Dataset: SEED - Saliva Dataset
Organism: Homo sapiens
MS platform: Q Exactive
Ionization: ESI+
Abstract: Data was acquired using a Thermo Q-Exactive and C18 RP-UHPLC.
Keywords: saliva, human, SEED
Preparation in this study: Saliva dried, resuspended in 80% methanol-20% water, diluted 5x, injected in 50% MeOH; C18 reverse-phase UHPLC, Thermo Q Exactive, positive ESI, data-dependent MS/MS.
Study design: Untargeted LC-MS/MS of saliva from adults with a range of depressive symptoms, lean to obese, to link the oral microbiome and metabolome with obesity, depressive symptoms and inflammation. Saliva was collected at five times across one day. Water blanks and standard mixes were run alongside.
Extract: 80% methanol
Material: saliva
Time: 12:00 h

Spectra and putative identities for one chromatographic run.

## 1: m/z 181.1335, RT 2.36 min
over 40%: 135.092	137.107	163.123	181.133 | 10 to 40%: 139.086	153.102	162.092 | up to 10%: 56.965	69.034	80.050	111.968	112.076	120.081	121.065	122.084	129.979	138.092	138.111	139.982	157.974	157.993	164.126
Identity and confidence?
C10H17N2O+; most likely C10H16N2O as [M+H]+. No structure assigned.
Annotated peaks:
- 80.050 = C5H6N+
- 112.076 = C6H10NO+ (C4H7N lost)
- 120.081 = C8H10N+ (C2H7NO lost)
- 135.092 = C8H11N2+ (C2H6O lost)
- 137.107 = C8H13N2+ (C2H4O lost)
- 138.092 = C8H12NO+ (C2H5N lost)
- 139.086 = C7H11N2O+ (C3H6 lost)
- 153.102 = C8H13N2O+ (C2H4 lost)
- 163.123 = C10H15N2+ (H2O lost)
- 181.133 = precursor

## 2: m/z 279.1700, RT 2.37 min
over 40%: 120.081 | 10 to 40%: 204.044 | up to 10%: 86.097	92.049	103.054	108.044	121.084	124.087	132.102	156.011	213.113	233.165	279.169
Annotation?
C15H23N2O3+; most likely C15H22N2O3 as [M+H]+. No structure assigned. Class: Carboxylic acids and derivatives.
Structure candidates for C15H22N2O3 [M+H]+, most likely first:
- H-Phe-Leu-OH, CC(C)CC(NC(=O)C(N)Cc1ccccc1)C(=O)O (6%)
- Phenylalanylisoleucine, CCC(C)C(NC(=O)C(N)Cc1ccccc1)C(=O)O (4%)
- none of these (90%)
Annotated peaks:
- 86.097 = C5H12N+
- 120.081 = C8H10N+
- 279.169 = precursor

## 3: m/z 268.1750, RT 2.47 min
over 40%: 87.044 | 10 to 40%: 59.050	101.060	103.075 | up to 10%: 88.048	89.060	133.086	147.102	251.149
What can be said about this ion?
Best ion formula, uncertain: C11H26NO6+.
Annotated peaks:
- 59.050 = C3H7O+
- 87.044 = C4H7O2+
- 89.060 = C4H9O2+
- 101.060 = C5H9O2+
- 103.075 = C5H11O2+

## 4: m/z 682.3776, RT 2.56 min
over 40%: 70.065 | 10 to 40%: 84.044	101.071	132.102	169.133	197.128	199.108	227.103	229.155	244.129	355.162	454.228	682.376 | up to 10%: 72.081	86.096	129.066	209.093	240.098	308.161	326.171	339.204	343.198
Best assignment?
C31H52N7O10+; most likely C31H51N7O10 as [M+H]+. No structure assigned. Class: Carboxylic acids and derivatives.
Annotated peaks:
- 70.065 = C4H8N+
- 72.081 = C4H10N+
- 84.044 = C4H6NO+
- 86.096 = C5H12N+
- 101.071 = C4H9N2O+
- 129.066 = C5H9N2O2+
- 132.102 = C6H14NO2+
- 169.133 = C9H17N2O+
- 197.128 = C10H17N2O2+
- 199.108 = C9H15N2O3+
- 209.093 = C10H13N2O3+
- 227.103 = C10H15N2O4+
- 229.155 = C11H21N2O3+
- 682.376 = precursor

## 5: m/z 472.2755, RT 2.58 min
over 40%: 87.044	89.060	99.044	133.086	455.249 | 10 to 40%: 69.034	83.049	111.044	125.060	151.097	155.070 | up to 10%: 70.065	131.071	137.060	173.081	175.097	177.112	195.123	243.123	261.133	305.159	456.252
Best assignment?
C20H42NO11+; most likely C20H38O11 as [M+NH4]+. No structure assigned.
Structure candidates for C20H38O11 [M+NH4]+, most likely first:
- OCCOCCOCCOCCOC1COC2C(OCCOCCOCCO)COC12 (in silico) (12%)
- OCCOCCOCCOCCOC=COC=COCCOCCOCCOCCO (in silico) (3%)
- none of these (85%)
Annotated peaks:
- 69.034 = C4H5O+
- 83.049 = C5H7O+
- 87.044 = C4H7O2+
- 89.060 = C4H9O2+
- 99.044 = C5H7O2+
- 111.044 = C6H7O2+
- 125.060 = C7H9O2+
- 131.071 = C6H11O3+
- 133.086 = C6H13O3+
- 137.060 = C8H9O2+
- 151.097 = C6H15O4+
- 155.070 = C8H11O3+
- 173.081 = C8H13O4+
- 175.097 = C8H15O4+
- 177.112 = C8H17O4+
- 195.123 = C8H19O5+
- 243.123 = C12H19O5+
- 455.249 = C20H39O11+ (NH3 lost)

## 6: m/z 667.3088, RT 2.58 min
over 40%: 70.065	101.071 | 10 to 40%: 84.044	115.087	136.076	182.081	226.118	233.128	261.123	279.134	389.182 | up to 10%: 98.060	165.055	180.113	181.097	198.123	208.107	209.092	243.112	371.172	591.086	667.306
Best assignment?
C33H43N6O9+; most likely C33H42N6O9 as [M+H]+. No structure assigned. Class: Carboxylic acids and derivatives.
Structure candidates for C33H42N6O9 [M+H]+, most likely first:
- NC(=O)CCC(N)C(=O)N1CCCC1C(=O)NC(Cc1ccc(O)cc1)C(=O)N1CCCC1C(=O)NC(Cc1ccc(O)cc1)C(=O)O (in silico) (22%)
- none of these (78%)
Annotated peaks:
- 70.065 = C4H8N+
- 84.044 = C4H6NO+
- 101.071 = C4H9N2O+
- 115.087 = C5H11N2O+
- 136.076 = C8H10NO+
- 165.055 = C9H9O3+
- 181.097 = C9H13N2O2+
- 182.081 = C9H12NO3+
- 209.092 = C10H13N2O3+
- 226.118 = C10H16N3O3+
- 233.128 = C13H17N2O2+
- 261.123 = C14H17N2O3+
- 279.134 = C14H19N2O4+
- 371.172 = C19H23N4O4+
- 667.306 = precursor

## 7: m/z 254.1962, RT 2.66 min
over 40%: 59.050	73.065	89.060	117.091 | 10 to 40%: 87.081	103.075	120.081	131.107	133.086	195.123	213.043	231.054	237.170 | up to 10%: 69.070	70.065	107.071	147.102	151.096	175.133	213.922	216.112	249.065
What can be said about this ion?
C11H28NO5+; most likely C11H24O5 as [M+NH4]+. No structure assigned. Class: Organooxygen compounds.
Structure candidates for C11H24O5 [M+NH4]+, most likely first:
- 1-[2-[2-(2-ethoxyethoxy)ethoxy]ethoxy]-2-methoxyethane, CCOCCOCCOCCOCCOC (30%)
- none of these (70%)
Annotated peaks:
- 59.050 = C3H7O+
- 73.065 = C4H9O+
- 87.081 = C5H11O+
- 89.060 = C4H9O2+
- 103.075 = C5H11O2+
- 117.091 = C6H13O2+
- 131.107 = C7H15O2+
- 133.086 = C6H13O3+
- 195.123 = C8H19O5+ (C3H9N lost)
- 237.170 = C11H25O5+ (NH3 lost)

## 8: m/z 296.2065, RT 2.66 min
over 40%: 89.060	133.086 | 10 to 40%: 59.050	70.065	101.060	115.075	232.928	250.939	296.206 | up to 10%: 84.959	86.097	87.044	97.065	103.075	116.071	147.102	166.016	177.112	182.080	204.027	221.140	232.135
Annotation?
The ion is C13H30NO6+.
Structure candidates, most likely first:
- 1,4,7,10,13,16-hexaoxacyclononadecane, C1COCCOCCOCCOCCOCCOC1 as [M+NH4]+ (8%)
- NCCCOCCOCCOCCOCCOCCO as [M+H]+ (in silico) (6%)
- 2-methyl-1,4,7,10,13,16-hexaoxacyclooctadecane, CC1COCCOCCOCCOCCOCCO1 as [M+NH4]+ (3%)
- none of these (83%)
Annotated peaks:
- 59.050 = C3H7O+
- 70.065 = C4H8N+
- 86.097 = C5H12N+
- 87.044 = C4H7O2+
- 89.060 = C4H9O2+
- 97.065 = C6H9O+
- 101.060 = C5H9O2+
- 103.075 = C5H11O2+
- 115.075 = C6H11O2+
- 116.071 = C5H10NO2+
- 133.086 = C6H13O3+
- 177.112 = C8H17O4+
- 296.206 = precursor

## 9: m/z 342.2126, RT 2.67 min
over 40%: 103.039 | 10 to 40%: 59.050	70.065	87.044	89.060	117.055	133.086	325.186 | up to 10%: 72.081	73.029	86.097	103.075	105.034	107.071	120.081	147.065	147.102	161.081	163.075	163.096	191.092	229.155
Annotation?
The ion is C14H32NO8+.
Annotated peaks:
- 59.050 = C3H7O+
- 87.044 = C4H7O2+
- 89.060 = C4H9O2+
- 103.039 = C4H7O3+
- 103.075 = C5H11O2+
- 105.034 = C7H5O+
- 117.055 = C5H9O3+
- 133.086 = C6H13O3+
- 147.102 = C7H15O3+
- 163.075 = C10H11O2+
- 325.186 = C14H29O8+ (NH3 lost)

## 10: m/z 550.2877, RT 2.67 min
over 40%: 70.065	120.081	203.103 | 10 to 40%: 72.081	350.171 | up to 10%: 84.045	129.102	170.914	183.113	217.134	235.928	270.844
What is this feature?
C26H40N5O8+; most likely C26H39N5O8 as [M+H]+. No structure assigned. Class: Polypeptides.
Structure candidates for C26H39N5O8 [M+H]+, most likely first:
- CC(C)C(N)C(=O)NC(C(=O)NC(Cc1ccccc1)C(=O)N1CCCC1C(=O)NC(CO)C(=O)O)C(C)O (in silico) (10%)
- none of these (90%)
Annotated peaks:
- 70.065 = C4H8N+
- 72.081 = C4H10N+
- 120.081 = C8H10N+
- 183.113 = C9H15N2O2+
- 203.103 = C8H15N2O4+
- 350.171 = C17H24N3O5+

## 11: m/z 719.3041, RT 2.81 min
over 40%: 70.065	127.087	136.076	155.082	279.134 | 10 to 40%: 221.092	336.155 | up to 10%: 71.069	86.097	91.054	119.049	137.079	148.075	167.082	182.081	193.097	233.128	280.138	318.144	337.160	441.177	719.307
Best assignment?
The ion is C36H43N6O10+. Class: Polypeptides.
Annotated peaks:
- 70.065 = C4H8N+
- 86.097 = C5H12N+
- 127.087 = C6H11N2O+
- 136.076 = C8H10NO+
- 155.082 = C7H11N2O2+
- 167.082 = C8H11N2O2+
- 193.097 = C10H13N2O2+
- 221.092 = C11H13N2O3+
- 279.134 = C14H19N2O4+
- 336.155 = C16H22N3O5+
- 719.307 = precursor

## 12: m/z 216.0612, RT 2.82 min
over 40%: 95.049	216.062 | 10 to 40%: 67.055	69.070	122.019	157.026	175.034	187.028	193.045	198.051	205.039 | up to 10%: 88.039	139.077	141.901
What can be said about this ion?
C7H10N3O5+ fits the precursor and fragments; [M+H]+ of C7H9N3O5. Structure not assigned.
Annotated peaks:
- 67.055 = C5H7+
- 69.070 = C5H9+
- 88.039 = C3H6NO2+
- 95.049 = C6H7O+
- 175.034 = C5H7N2O5+ (C2H3N lost)
- 198.051 = C7H8N3O4+ (H2O lost)
- 216.062 = precursor

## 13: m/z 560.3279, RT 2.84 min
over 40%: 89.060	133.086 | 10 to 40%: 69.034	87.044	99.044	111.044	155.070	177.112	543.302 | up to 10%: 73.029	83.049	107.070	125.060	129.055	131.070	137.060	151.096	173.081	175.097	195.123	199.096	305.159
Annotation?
C24H50NO13+; most likely C24H46O13 as [M+NH4]+. No structure assigned.
Annotated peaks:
- 69.034 = C4H5O+
- 73.029 = C3H5O2+
- 83.049 = C5H7O+
- 87.044 = C4H7O2+
- 89.060 = C4H9O2+
- 99.044 = C5H7O2+
- 107.070 = C4H11O3+
- 111.044 = C6H7O2+
- 125.060 = C7H9O2+
- 129.055 = C6H9O3+
- 131.070 = C6H11O3+
- 133.086 = C6H13O3+
- 155.070 = C8H11O3+
- 173.081 = C8H13O4+
- 175.097 = C8H15O4+
- 177.112 = C8H17O4+
- 195.123 = C8H19O5+
- 199.096 = C10H15O4+
- 305.159 = C14H25O7+
- 543.302 = C24H47O13+ (NH3 lost)

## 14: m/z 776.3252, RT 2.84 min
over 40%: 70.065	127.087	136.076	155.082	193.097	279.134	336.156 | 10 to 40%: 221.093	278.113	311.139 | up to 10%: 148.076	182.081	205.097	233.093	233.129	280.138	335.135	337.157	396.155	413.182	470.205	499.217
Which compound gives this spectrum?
C38H46N7O11+; most likely C38H45N7O11 as [M+H]+. No structure assigned. Class: Polypeptides.
Structure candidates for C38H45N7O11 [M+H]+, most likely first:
- NCC(=O)NC(Cc1ccc(O)cc1)C(=O)NCC(=O)NC(Cc1ccc(O)cc1)C(=O)NCC(=O)N1CCCC1C(=O)NC(Cc1ccc(O)cc1)C(=O)O (in silico) (18%)
- none of these (82%)
Annotated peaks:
- 70.065 = C4H8N+
- 127.087 = C6H11N2O+
- 136.076 = C8H10NO+
- 155.082 = C7H11N2O2+
- 193.097 = C10H13N2O2+
- 205.097 = C11H13N2O2+
- 221.093 = C11H13N2O3+
- 233.093 = C12H13N2O3+
- 278.113 = C13H16N3O4+
- 279.134 = C14H19N2O4+
- 311.139 = C18H19N2O3+

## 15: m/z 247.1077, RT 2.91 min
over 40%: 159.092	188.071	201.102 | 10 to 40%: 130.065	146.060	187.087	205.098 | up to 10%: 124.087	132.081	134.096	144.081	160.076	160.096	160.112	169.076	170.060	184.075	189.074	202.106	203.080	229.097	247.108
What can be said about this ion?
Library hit: N-Acetyltryptophan; C13H14N2O3; [M+H]+; CC(=O)NC(Cc1c[nH]c2ccccc12)C(=O)O. Regioisomers cannot be ruled out by MS2. Belongs to Carboxylic acids and derivatives.
Annotated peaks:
- 130.065 = C9H8N+ indolylmethyl (quinolinium)
- 132.081 = C9H10N+
- 144.081 = C10H10N+
- 146.060 = C9H8NO+
- 159.092 = C10H11N2+ tryptophan immonium
- 160.076 = C10H10NO+ (C3H5NO2 lost)
- 169.076 = C11H9N2+ (C2H6O3 lost)
- 170.060 = C11H8NO+ (C2H7NO2 lost)
- 184.075 = C12H10NO+ (CH5NO2 lost)
- 187.087 = C11H11N2O+ (C2H4O2 lost)
- 188.071 = C11H10NO2+ (C2H5NO lost)
- 201.102 = C12H13N2O+ (CH2O2 lost)
- 205.098 = C11H13N2O2+ (C2H2O lost)
- 229.097 = C13H13N2O2+ (H2O lost)
- 247.108 = precursor

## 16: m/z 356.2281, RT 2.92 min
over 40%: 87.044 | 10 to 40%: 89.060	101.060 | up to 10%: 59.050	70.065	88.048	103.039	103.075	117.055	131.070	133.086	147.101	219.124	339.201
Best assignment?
C15H34NO8+; most likely C15H30O8 as [M+NH4]+. No structure assigned.
Annotated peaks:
- 87.044 = C4H7O2+
- 89.060 = C4H9O2+
- 101.060 = C5H9O2+
- 133.086 = C6H13O3+

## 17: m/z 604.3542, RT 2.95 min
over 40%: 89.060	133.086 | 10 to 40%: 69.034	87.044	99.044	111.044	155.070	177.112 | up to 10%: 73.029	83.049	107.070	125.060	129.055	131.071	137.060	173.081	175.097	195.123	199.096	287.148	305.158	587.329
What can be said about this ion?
C26H54NO14+; most likely C26H50O14 as [M+NH4]+. No structure assigned.
Annotated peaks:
- 69.034 = C4H5O+
- 73.029 = C3H5O2+
- 83.049 = C5H7O+
- 87.044 = C4H7O2+
- 89.060 = C4H9O2+
- 99.044 = C5H7O2+
- 107.070 = C4H11O3+
- 111.044 = C6H7O2+
- 125.060 = C7H9O2+
- 129.055 = C6H9O3+
- 131.071 = C6H11O3+
- 133.086 = C6H13O3+
- 137.060 = C8H9O2+
- 155.070 = C8H11O3+
- 173.081 = C8H13O4+
- 175.097 = C8H15O4+
- 177.112 = C8H17O4+
- 195.123 = C8H19O5+
- 199.096 = C10H15O4+
- 287.148 = C14H23O6+
- 587.329 = C26H51O14+ (NH3 lost)

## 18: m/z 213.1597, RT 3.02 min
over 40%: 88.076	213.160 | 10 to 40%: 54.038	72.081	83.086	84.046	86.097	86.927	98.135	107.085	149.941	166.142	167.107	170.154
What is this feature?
C11H21N2O2+; most likely C11H20N2O2 as [M+H]+. No structure assigned.
Annotated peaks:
- 72.081 = C4H10N+
- 83.086 = C6H11+
- 86.097 = C5H12N+
- 88.076 = C4H10NO+
- 107.085 = C8H11+
- 167.107 = C10H15O2+ (CH6N2 lost)
- 170.154 = C10H20NO+ (HNCO lost)
- 213.160 = precursor

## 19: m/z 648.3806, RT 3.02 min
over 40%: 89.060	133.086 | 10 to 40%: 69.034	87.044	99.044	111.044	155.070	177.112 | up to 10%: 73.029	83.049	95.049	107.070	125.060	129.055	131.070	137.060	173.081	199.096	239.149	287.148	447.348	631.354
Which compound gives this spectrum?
C28H58NO15+; most likely C28H54O15 as [M+NH4]+. No structure assigned.
Structure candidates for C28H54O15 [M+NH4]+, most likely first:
- OCCOCCOCCOCCOCCOCCOC1COC2C(OCCOCCOCCOCCOCCO)COC12 (in silico) (14%)
- none of these (86%)
Annotated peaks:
- 69.034 = C4H5O+
- 73.029 = C3H5O2+
- 83.049 = C5H7O+
- 87.044 = C4H7O2+
- 89.060 = C4H9O2+
- 99.044 = C5H7O2+
- 111.044 = C6H7O2+
- 125.060 = C7H9O2+
- 129.055 = C6H9O3+
- 131.070 = C6H11O3+
- 133.086 = C6H13O3+
- 155.070 = C8H11O3+
- 173.081 = C8H13O4+
- 177.112 = C8H17O4+
- 199.096 = C10H15O4+

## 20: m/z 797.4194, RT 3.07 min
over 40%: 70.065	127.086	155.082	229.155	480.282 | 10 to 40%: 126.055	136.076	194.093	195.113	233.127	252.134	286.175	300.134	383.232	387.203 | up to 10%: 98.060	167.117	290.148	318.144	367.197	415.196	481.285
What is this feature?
C39H57N8O10+; most likely C39H56N8O10 as [M+H]+. No structure assigned. Class: Polypeptides.
Annotated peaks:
- 70.065 = C4H8N+
- 98.060 = C5H8NO+
- 126.055 = C6H8NO2+
- 127.086 = C6H11N2O+
- 136.076 = C8H10NO+
- 155.082 = C7H11N2O2+
- 167.117 = C9H15N2O+
- 194.093 = C9H12N3O2+
- 195.113 = C10H15N2O2+
- 229.155 = C11H21N2O3+
- 233.127 = C11H15N5O+•
- 252.134 = C12H18N3O3+
- 286.175 = C13H24N3O4+
- 300.134 = C16H18N3O3+

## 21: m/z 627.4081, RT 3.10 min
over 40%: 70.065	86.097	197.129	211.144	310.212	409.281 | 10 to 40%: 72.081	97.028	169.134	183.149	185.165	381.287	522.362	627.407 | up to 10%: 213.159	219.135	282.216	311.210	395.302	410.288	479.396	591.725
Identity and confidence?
C30H55N6O8+; most likely C30H54N6O8 as [M+H]+. No structure assigned.
Annotated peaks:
- 70.065 = C4H8N+
- 72.081 = C4H10N+
- 86.097 = C5H12N+
- 97.028 = C5H5O2+
- 169.134 = C9H17N2O+
- 183.149 = C10H19N2O+
- 185.165 = C10H21N2O+
- 197.129 = C10H17N2O2+
- 211.144 = C11H19N2O2+
- 213.159 = C11H21N2O2+
- 219.135 = C10H15N6+
- 310.212 = C16H28N3O3+
- 381.287 = C20H37N4O3+
- 627.407 = precursor

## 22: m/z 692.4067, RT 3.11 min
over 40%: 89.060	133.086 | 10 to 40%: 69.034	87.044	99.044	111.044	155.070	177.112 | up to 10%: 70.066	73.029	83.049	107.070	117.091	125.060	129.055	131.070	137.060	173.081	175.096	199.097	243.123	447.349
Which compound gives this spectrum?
C30H62NO16+; most likely C30H58O16 as [M+NH4]+. No structure assigned.
Annotated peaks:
- 69.034 = C4H5O+
- 73.029 = C3H5O2+
- 83.049 = C5H7O+
- 87.044 = C4H7O2+
- 89.060 = C4H9O2+
- 99.044 = C5H7O2+
- 111.044 = C6H7O2+
- 125.060 = C7H9O2+
- 129.055 = C6H9O3+
- 131.070 = C6H11O3+
- 133.086 = C6H13O3+
- 137.060 = C8H9O2+
- 155.070 = C8H11O3+
- 177.112 = C8H17O4+

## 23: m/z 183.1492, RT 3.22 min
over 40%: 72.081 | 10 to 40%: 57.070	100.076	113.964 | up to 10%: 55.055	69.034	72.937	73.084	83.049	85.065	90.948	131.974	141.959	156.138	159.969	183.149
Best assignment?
The ion is C10H19N2O+.
Annotated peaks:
- 57.070 = C4H9+
- 72.081 = C4H10N+
- 100.076 = C5H10NO+ (C5H9N lost)
- 156.138 = C9H18NO+ (HCN lost)
- 183.149 = precursor

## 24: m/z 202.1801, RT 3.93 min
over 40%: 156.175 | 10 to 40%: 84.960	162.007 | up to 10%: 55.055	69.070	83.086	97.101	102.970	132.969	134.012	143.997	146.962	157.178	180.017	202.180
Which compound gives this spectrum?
C11H24NO2+; most likely C11H23NO2 as [M+H]+. No structure assigned. Class: Carboxylic acids and derivatives.
Structure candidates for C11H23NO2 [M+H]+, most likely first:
- 2-aminoundecanoic acid, CCCCCCCCCC(N)C(=O)O (45%)
- CC(C)CCCCCCC(N)C(=O)O (in silico) (7%)
- none of these (48%)
Annotated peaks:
- 83.086 = C6H11+
- 156.175 = C10H22N+ (CH2O2 lost)
- 202.180 = precursor

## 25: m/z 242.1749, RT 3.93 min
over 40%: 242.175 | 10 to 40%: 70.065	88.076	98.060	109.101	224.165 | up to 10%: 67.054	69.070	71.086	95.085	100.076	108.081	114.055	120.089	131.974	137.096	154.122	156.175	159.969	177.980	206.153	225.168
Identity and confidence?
The ion is C13H24NO3+.
Annotated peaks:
- 67.054 = C5H7+
- 69.070 = C5H9+
- 70.065 = C4H8N+
- 88.076 = C4H10NO+
- 95.085 = C7H11+
- 98.060 = C5H8NO+
- 100.076 = C5H10NO+
- 109.101 = C8H13+
- 114.055 = C5H8NO2+
- 137.096 = C9H13O+
- 154.122 = C9H16NO+ (C4H8O2 lost)
- 156.175 = C10H22N+ (C3H2O3 lost)
- 206.153 = C13H20NO+ (2 H2O lost)
- 224.165 = C13H22NO2+ (H2O lost)
- 242.175 = precursor
